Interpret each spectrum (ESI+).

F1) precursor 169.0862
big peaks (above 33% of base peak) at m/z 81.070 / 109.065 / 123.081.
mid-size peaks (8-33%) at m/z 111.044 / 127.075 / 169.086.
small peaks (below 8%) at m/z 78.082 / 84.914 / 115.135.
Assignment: C9H13O3+; most likely C9H12O3 as [M+H]+. No structure assigned. Elutes at 11.1 min.
Assigned peaks: 81.070 = C6H9+ loss of C3H4O3 | 109.065 = C7H9O+ loss of C2H4O2 | 111.044 = C6H7O2+ loss of C3H6O | 123.081 = C8H11O+ loss of CH2O2 | 127.075 = C7H11O2+ loss of C2H2O | 169.086 = C9H13O3+ precursor
Chance of each structure for C9H12O3 [M+H]+: 0.40 3-methyl-2-(3-oxobutyl)-2H-furan-5-one, CC(=O)CCC1OC(=O)C=C1C | 0.10 3,5-dimethyl-5-(2-oxopropyl)furan-2-one, CC(=O)CC1(C)C=C(C)C(=O)O1 | 0.05 CC(=O)CCC1=C(C)COC1=O (in silico) | 0.45 other

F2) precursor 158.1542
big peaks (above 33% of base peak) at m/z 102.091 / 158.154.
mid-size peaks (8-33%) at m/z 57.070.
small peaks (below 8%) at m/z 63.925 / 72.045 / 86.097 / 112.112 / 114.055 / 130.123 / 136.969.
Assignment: C9H20NO+; most likely C9H19NO as [M+H]+. No structure assigned. Elutes at 11.1 min.
Assigned peaks: 57.070 = C4H9+ | 72.045 = C3H6NO+ loss of C6H14 | 86.097 = C5H12N+ loss of C4H8O | 102.091 = C5H12NO+ loss of C4H8 | 112.112 = C7H14N+ loss of C2H6O | 130.123 = C7H16NO+ loss of C2H4 | 158.154 = C9H20NO+ precursor
Chance of each structure for C9H19NO [M+H]+: 0.06 N,N-dibutylformamide, CCCCN(C=O)CCCC | 0.04 N-(2-methylpropyl)pentanamide, CCCCC(=O)NCC(C)C | 0.90 other

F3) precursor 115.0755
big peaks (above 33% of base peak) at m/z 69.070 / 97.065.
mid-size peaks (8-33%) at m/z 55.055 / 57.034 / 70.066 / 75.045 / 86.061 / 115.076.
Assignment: Formula only (level 4): C6H10O2, [M+H]+. Elutes at 11.1 min.
Assigned peaks: 55.055 = C4H7+ loss of C2H4O2 | 57.034 = C3H5O+ loss of C3H6O | 69.070 = C5H9+ loss of CH2O2 | 75.045 = C3H7O2+ loss of C3H4 | 97.065 = C6H9O+ loss of H2O | 115.076 = C6H11O2+ precursor

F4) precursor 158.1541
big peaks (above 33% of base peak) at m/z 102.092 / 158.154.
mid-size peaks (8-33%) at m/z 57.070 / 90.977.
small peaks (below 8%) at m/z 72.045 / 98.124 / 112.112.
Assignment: C9H20NO+; most likely C9H19NO as [M+H]+. No structure assigned. Elutes at 9.1 min.
Assigned peaks: 57.070 = C4H9+ | 72.045 = C3H6NO+ loss of C6H14 | 102.092 = C5H12NO+ loss of C4H8 | 112.112 = C7H14N+ loss of C2H6O | 158.154 = C9H20NO+ precursor

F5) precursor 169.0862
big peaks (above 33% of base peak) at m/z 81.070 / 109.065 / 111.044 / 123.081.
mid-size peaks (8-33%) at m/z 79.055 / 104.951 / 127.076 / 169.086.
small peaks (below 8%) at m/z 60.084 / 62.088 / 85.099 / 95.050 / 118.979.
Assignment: C9H13O3+; most likely C9H12O3 as [M+H]+. No structure assigned. Elutes at 11.6 min.
Assigned peaks: 79.055 = C6H7+ loss of C3H6O3 | 81.070 = C6H9+ loss of C3H4O3 | 109.065 = C7H9O+ loss of C2H4O2 | 111.044 = C6H7O2+ loss of C3H6O | 123.081 = C8H11O+ loss of CH2O2 | 127.076 = C7H11O2+ loss of C2H2O | 169.086 = C9H13O3+ precursor
Chance of each structure for C9H12O3 [M+H]+: 0.08 3-methyl-2-(3-oxobutyl)-2H-furan-5-one, CC(=O)CCC1OC(=O)C=C1C | 0.05 3,5-dimethyl-5-(2-oxopropyl)furan-2-one, CC(=O)CC1(C)C=C(C)C(=O)O1 | 0.04 CC(=O)CCC1=C(C)COC1=O (in silico) | 0.83 other

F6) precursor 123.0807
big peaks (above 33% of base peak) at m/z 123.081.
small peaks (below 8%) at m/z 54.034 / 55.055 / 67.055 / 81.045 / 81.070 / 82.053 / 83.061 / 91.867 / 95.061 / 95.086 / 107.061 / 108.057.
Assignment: Composition C8H11O+; not identified further. Class: Phenols. Elutes at 9.5 min.
Assigned peaks: 55.055 = C4H7+ loss of C4H4O | 67.055 = C5H7+ loss of C3H4O | 81.070 = C6H9+ loss of C2H2O | 95.086 = C7H11+ loss of CO | 108.057 = C7H8O+• | 123.081 = C8H11O+ precursor

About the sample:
MS platform: Q Exactive
Study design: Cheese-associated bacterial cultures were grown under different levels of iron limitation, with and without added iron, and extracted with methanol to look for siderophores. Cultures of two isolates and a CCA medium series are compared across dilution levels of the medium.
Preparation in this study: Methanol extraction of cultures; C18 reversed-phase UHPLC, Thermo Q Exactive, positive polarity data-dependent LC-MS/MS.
Treatment: iron added
Run type: standard
Project: Cheese culture extracts 20190516
Keywords: cheese, bacteria, siderophore
